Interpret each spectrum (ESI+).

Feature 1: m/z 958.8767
TALL [above 50% of base peak]: 95.086 [C7H11+], 81.071 [C6H9+], 83.086 [C6H11+], 97.102 [C7H13+], 109.102 [C8H13+], 659.597 [C43H79O4+], 69.071 [C5H9+] | MEDIUM [10-50%]: 121.101 [C9H13+], 67.055 [C5H7+], 135.117 [C10H15+], 111.117 [C8H15+], 123.117 [C9H15+], 265.253 [C18H33O+], 88.113, 603.534 [C39H71O4+], 575.503 [C37H67O4+], 71.086 [C5H11+], 631.566 [C41H75O4+], 149.133 [C11H17+], 687.629 [C45H83O4+], 85.102 [C6H13+], 93.070 [C7H9+], 137.132 [C10H17+], 107.086 [C8H11+], 237.221 [C16H29O+], 247.242 [C18H31+] | SHORT [below 10%]: 102.128, 163.148 [C12H19+], 113.096 [C7H13O+], 151.148 [C11H19+], 125.133 [C9H17+], 349.346 [C24H45O+], 79.055 [C6H7+], 321.315 [C22H41O+], 293.284 [C20H37O+], 99.081 [C6H11O+]
Assignment: Composition C61H116NO6+; not identified further. Class: Glycerolipids. (p = 1.00). Elutes at 1737 s. Collision energy 30.

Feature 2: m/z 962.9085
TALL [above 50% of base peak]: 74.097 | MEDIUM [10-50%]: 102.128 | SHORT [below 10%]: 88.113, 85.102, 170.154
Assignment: Composition C61H120NO6+; not identified further. Class: Glycerolipids. (p = 0.97). Elutes at 1746 s. Collision energy 30.

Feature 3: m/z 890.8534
TALL [above 50% of base peak]: 97.102 [C7H13+], 83.086 [C6H11+], 69.071 [C5H9+], 71.086 [C5H11+], 85.102 [C6H13+] | MEDIUM [10-50%]: 111.117 [C8H15+], 95.086 [C7H11+], 81.071 [C6H9+], 109.102 [C8H13+], 67.055 [C5H7+], 125.133 [C9H17+], 123.117 [C9H15+], 121.101 [C9H13+] | SHORT [below 10%]: 135.117 [C10H15+], 137.133 [C10H17+], 605.549 [C39H73O4+], 617.588 [C41H77O3+], 149.133 [C11H17+], 577.518 [C37H69O4+], 563.539 [C37H71O3+], 99.117 [C7H15+], 93.070, 102.128, 107.086, 591.574, 265.253, 151.148, 293.284, 239.237, 631.566, 163.148, 165.164, 79.055, 247.242
Assignment: Tentative composition C57H112NO5+. Elutes at 1749 s. Collision energy 30.

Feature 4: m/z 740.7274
TALL [above 50% of base peak]: 102.128 | MEDIUM [10-50%]: 88.113, 85.102 [C6H13+], 74.097 | SHORT [below 10%]: 60.082
Assignment: Tentative composition C50H94NO2+. (p = 0.67). Elutes at 1749 s. Collision energy 30.

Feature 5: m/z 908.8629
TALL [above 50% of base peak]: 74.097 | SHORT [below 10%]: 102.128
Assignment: Composition C57H114NO6+; not identified further. Class: Glycerolipids. (p = 0.96). Elutes at 1734 s. Collision energy 30.

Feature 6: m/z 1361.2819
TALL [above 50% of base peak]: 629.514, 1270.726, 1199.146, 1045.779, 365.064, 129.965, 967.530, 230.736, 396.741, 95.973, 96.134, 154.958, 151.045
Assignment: No annotation. Elutes at 1734 s. Collision energy 30.

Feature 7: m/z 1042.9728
TALL [above 50% of base peak]: 102.128 | MEDIUM [10-50%]: 85.102 [C6H13+]
Assignment: Composition C67H128NO6+; not identified further. Class: Glycerolipids. (p = 0.90). Elutes at 1741 s. Collision energy 30.

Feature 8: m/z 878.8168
TALL [above 50% of base peak]: 95.086 [C7H11+], 71.086 [C5H11+], 579.535 [C37H71O4+], 109.102 [C8H13+], 577.519 [C37H69O4+], 81.071 [C6H9+], 83.086 [C6H11+], 605.550 [C39H73O4+], 85.102 [C6H13+] | MEDIUM [10-50%]: 97.102 [C7H13+], 69.071 [C5H9+], 123.117 [C9H15+], 111.117 [C8H15+], 67.055 [C5H7+], 239.237 [C16H31O+], 121.101 [C9H13+], 265.253 [C18H33O+], 135.117 [C10H15+], 137.133 [C10H17+], 267.268 [C18H35O+] | SHORT [below 10%]: 151.148 [C11H19+], 149.133 [C11H17+], 313.274 [C19H37O3+], 247.242 [C18H31+], 125.133 [C9H17+], 551.504 [C35H67O4+], 99.117 [C7H15+], 165.164 [C12H21+], 93.070 [C7H9+], 107.086 [C8H11+], 341.305 [C21H41O3+], 79.055 [C6H7+], 85.065 [C5H9O+], 111.081, 221.226, 339.290
Assignment: Level 3: TG 52:1 | C55H104O6 | [M+NH4]+. Elutes at 1736 s. Collision energy 30.

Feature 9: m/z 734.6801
TALL [above 50% of base peak]: 369.352 [C27H45+], 147.117 [C11H15+] | MEDIUM [10-50%]: 161.133 [C12H17+], 135.117 [C10H15+], 109.102 [C8H13+], 95.086 [C7H11+], 175.148 [C13H19+], 149.133 [C11H17+], 184.073, 83.086 [C6H11+], 81.070 [C6H9+], 97.102 [C7H13+], 123.117 [C9H15+], 71.086 [C5H11+], 203.179 [C15H23+], 111.117 [C8H15+], 121.101 [C9H13+], 259.242 [C19H31+], 189.164 [C14H21+], 233.227 [C17H29+], 243.211 [C18H27+], 215.179 [C16H23+], 287.273 [C21H35+], 107.086 [C8H11+], 133.101 [C10H13+] | SHORT [below 10%]: 102.128 [C6H16N+], 229.195 [C17H25+], 217.195 [C16H25+], 125.133 [C9H17+], 163.148 [C12H19+], 179.179 [C13H23+], 247.242 [C18H31+], 273.257 [C20H33+], 151.148 [C11H19+], 85.102 [C6H13+], 257.226 [C19H29+]
Assignment: [M+NH4]+ of CE 23:3, C50H84O2 (rule-based lipid annotation). Double-bond position and branching are not determined. Elutes at 1749 s. Collision energy 30.

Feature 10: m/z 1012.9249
TALL [above 50% of base peak]: 95.086 [C7H11+], 81.071 [C6H9+], 109.102 [C8H13+], 83.086 [C6H11+], 713.644 [C47H85O4+], 97.102 [C7H13+] | MEDIUM [10-50%]: 121.101 [C9H13+], 135.117 [C10H15+], 603.535 [C39H71O4+], 123.117 [C9H15+], 265.253 [C18H33O+], 111.117 [C8H15+], 149.133 [C11H17+], 88.113, 93.070 [C7H9+], 107.086 [C8H11+], 137.133 [C10H17+], 601.519 [C39H69O4+], 247.242 [C18H31+], 71.086 [C5H11+], 151.148 [C11H19+], 85.102 [C6H13+], 163.148 [C12H19+] | SHORT [below 10%]: 715.660 [C47H87O4+], 375.362 [C26H47O+], 79.055 [C6H7+], 165.164 [C12H21+], 102.128, 339.289 [C21H39O3+], 99.081 [C6H11O+], 113.096 [C7H13O+], 263.237 [C18H31O+], 125.133 [C9H17+], 377.377 [C26H49O+], 111.081 [C7H11O+], 133.101 [C10H13+]
Assignment: Likely formula C65H118O6 ([M+NH4]+, ion C65H122NO6+). Class: Glycerolipids. (p = 0.98). Elutes at 1754 s. Collision energy 30.

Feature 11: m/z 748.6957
TALL [above 50% of base peak]: 369.352 [C27H45+] | MEDIUM [10-50%]: 161.132 [C12H17+], 147.117 [C11H15+], 109.102 [C8H13+], 135.117 [C10H15+], 95.086 [C7H11+], 81.071 [C6H9+], 149.133 [C11H17+], 175.148 [C13H19+], 123.117 [C9H15+], 121.101 [C9H13+], 83.086 [C6H11+], 97.102 [C7H13+], 71.086 [C5H11+], 111.117 [C8H15+], 243.211 [C18H27+], 215.179 [C16H23+], 203.180 [C15H23+], 189.164 [C14H21+], 163.148 [C12H19+], 233.227 [C17H29+], 93.070 [C7H9+], 57.071 [C4H9+], 107.086 [C8H11+], 257.227 [C19H29+], 137.133 [C10H17+] | SHORT [below 10%]: 67.055 [C5H7+], 165.164 [C12H21+], 217.195 [C16H25+], 259.242 [C19H31+], 69.071 [C5H9+], 85.102 [C6H13+], 102.128 [C6H16N+], 179.180 [C13H23+], 287.274 [C21H35+], 205.195 [C15H25+]
Assignment: cholesteryl ester; CE 24:3; C51H86O2; [M+NH4]+. Elutes at 1752 s. Collision energy 30.

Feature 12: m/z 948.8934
TALL [above 50% of base peak]: 88.113, 102.128 | MEDIUM [10-50%]: 74.097, 103.132 | SHORT [below 10%]: 85.102 [C6H13+], 71.086
Assignment: Composition C60H118NO6+; not identified further. (p = 0.90). Elutes at 1736 s. Collision energy 30.

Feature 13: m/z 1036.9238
TALL [above 50% of base peak]: 95.086 [C7H11+], 81.071 [C6H9+], 88.113, 109.102 [C8H13+], 83.086 [C6H11+] | MEDIUM [10-50%]: 121.101 [C9H13+], 97.102 [C7H13+], 93.070 [C7H9+], 119.086 [C9H11+], 135.117 [C10H15+], 123.117 [C9H15+], 91.055 [C7H7+], 111.117 [C8H15+], 133.101 [C10H13+], 107.086 [C8H11+], 85.102 [C6H13+], 105.070 [C8H9+], 102.128, 687.629 [C45H83O4+], 79.055 [C6H7+], 131.086 [C10H11+], 203.180 [C15H23+], 315.268 [C22H35O+], 149.132 [C11H17+], 145.101 [C11H13+], 159.117 [C12H15+], 137.132 [C10H17+], 147.117 [C11H15+], 117.070 [C9H9+], 151.148 [C11H19+] | SHORT [below 10%]: 265.253 [C18H33O+], 171.117 [C13H15+], 339.289 [C21H39O3+], 173.133 [C13H17+], 161.132 [C12H17+], 377.378 [C26H49O+]
Assignment: Composition C67H122NO6+; not identified further. Class: Glycerolipids. (p = 0.96). Elutes at 1747 s. Collision energy 30.

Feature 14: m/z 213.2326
TALL [above 50% of base peak]: 196.206 [C13H26N+ (loss of NH3)], 213.232 [precursor] | SHORT [below 10%]: 72.081 [C4H10N+], 88.076, 155.154 [C9H19N2+ (loss of C4H10)], 100.113 [C6H14N+], 73.085, 86.097
Assignment: Likely formula C13H28N2 ([M+H]+, ion C13H29N2+). Class: Organonitrogen compounds. (p = 0.96). Elutes at 1751 s. Collision energy 30.
Structure candidates for C13H28N2 [M+H]+, most likely first: CCCCCC=CCCCNCCCN (0.30) | CC(C)=CCCC(C)CNCCCCN (0.03) | not listed (0.67)

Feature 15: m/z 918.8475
TALL [above 50% of base peak]: 95.086 [C7H11+], 74.097, 81.071 [C6H9+], 83.086 [C6H11+], 97.102 [C7H13+], 109.102 [C8H13+] | MEDIUM [10-50%]: 71.086 [C5H11+], 69.071 [C5H9+], 619.566 [C40H75O4+], 67.055 [C5H7+], 85.102 [C6H13+], 121.101 [C9H13+], 605.550 [C39H73O4+], 111.117 [C8H15+], 123.117 [C9H15+], 617.551 [C40H73O4+], 135.117 [C10H15+], 265.252 [C18H33O+], 149.133 [C11H17+], 645.581 [C42H77O4+], 137.133 [C10H17+], 591.535 [C38H71O4+], 279.268 [C19H35O+] | SHORT [below 10%]: 577.520 [C37H69O4+], 93.070 [C7H9+], 107.086 [C8H11+], 151.148 [C11H19+], 125.133 [C9H17+], 603.536 [C39H71O4+], 239.237 [C16H31O+], 247.242 [C18H31+], 163.148 [C12H19+], 88.113, 79.055 [C6H7+], 102.128, 631.566 [C41H75O4+]
Assignment: Composition C58H112NO6+; not identified further. Class: Glycerolipids. (p = 0.99). Elutes at 1739 s. Collision energy 30.

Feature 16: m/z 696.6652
TALL [above 50% of base peak]: 369.351 [C27H45+] | MEDIUM [10-50%]: 147.117 [C11H15+], 161.132 [C12H17+], 109.102 [C8H13+], 135.117 [C10H15+], 95.086 [C7H11+], 175.148 [C13H19+], 71.086 [C5H11+], 81.070 [C6H9+], 149.133 [C11H17+], 123.117 [C9H15+], 121.101 [C9H13+], 243.211 [C18H27+], 83.086 [C6H11+], 215.179 [C16H23+], 97.102 [C7H13+], 111.117 [C8H15+], 189.164 [C14H21+], 203.180 [C15H23+], 259.242 [C19H31+] | SHORT [below 10%]: 287.273 [C21H35+], 233.226 [C17H29+], 163.148 [C12H19+], 57.071 [C4H9+], 229.195 [C17H25+], 257.226 [C19H29+], 133.101 [C10H13+], 119.086 [C9H11+], 85.102 [C6H13+], 107.086 [C8H11+], 247.242 [C18H31+], 69.071 [C5H9+], 201.164 [C15H21+], 125.133 [C9H17+], 273.258 [C20H33+], 217.195 [C16H25+]
Assignment: Fragments are those of a cholesteryl ester. Mass fits CE 20:1, C47H82O2, as [M+NH4]+. Elutes at 1754 s. Collision energy 30.

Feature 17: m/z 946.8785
TALL [above 50% of base peak]: 95.086 [C7H11+], 83.086 [C6H11+], 81.071 [C6H9+], 97.102 [C7H13+], 109.102 [C8H13+], 69.071 [C5H9+], 74.097 | MEDIUM [10-50%]: 71.086 [C5H11+], 85.102 [C6H13+], 67.055 [C5H7+], 123.117 [C9H15+], 111.117 [C8H15+], 102.128, 673.613 [C44H81O4+], 647.597 [C42H79O4+], 121.101 [C9H13+], 135.117 [C10H15+], 88.113, 549.488 [C35H65O4+], 137.133 [C10H17+], 577.519 [C37H69O4+], 239.237 [C16H31O+], 563.503 [C36H67O4+], 149.133 [C11H17+], 265.252 [C18H33O+], 675.629 [C44H83O4+] | SHORT [below 10%]: 93.070 [C7H9+], 125.133 [C9H17+], 107.086 [C8H11+], 151.148 [C11H19+], 661.614 [C43H81O4+], 605.551 [C39H73O4+], 237.221 [C16H29O+], 163.148 [C12H19+], 127.112 [C8H15O+], 633.582 [C41H77O4+]
Assignment: Composition C60H116NO6+; not identified further. Class: Glycerolipids. (p = 0.99). Elutes at 1751 s. Collision energy 30.

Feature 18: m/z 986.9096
TALL [above 50% of base peak]: 95.086 [C7H11+], 81.070 [C6H9+], 97.102 [C7H13+], 83.086 [C6H11+], 109.101 [C8H13+], 687.628 [C45H83O4+], 69.071 [C5H9+] | MEDIUM [10-50%]: 121.101 [C9H13+], 135.117 [C10H15+], 111.117 [C8H15+], 123.117 [C9H15+], 265.252 [C18H33O+], 88.113, 575.503 [C37H67O4+], 603.535 [C39H71O4+], 149.132 [C11H17+], 71.086 [C5H11+], 85.102 [C6H13+], 137.132 [C10H17+], 715.660 [C47H87O4+], 107.086 [C8H11+], 93.070 [C7H9+], 102.128, 237.221 [C16H29O+], 247.242 [C18H31+], 349.346 [C24H45O+] | SHORT [below 10%]: 163.148 [C12H19+], 377.378 [C26H49O+], 79.055 [C6H7+], 113.096 [C7H13O+], 151.148 [C11H19+], 125.133 [C9H17+], 165.164 [C12H21+], 339.289 [C21H39O3+], 99.081 [C6H11O+], 85.065 [C5H9O+]
Assignment: Composition C63H120NO6+; not identified further. Class: Glycerolipids. (p = 1.00). Elutes at 1753 s. Collision energy 30.

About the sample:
Species: Homo sapiens
MS platform: Thermo Q Exactive Orbitrap
Extract: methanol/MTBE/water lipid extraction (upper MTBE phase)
Material: pancreatic cancer cells
Strain: MiaPaCa-2
Sample: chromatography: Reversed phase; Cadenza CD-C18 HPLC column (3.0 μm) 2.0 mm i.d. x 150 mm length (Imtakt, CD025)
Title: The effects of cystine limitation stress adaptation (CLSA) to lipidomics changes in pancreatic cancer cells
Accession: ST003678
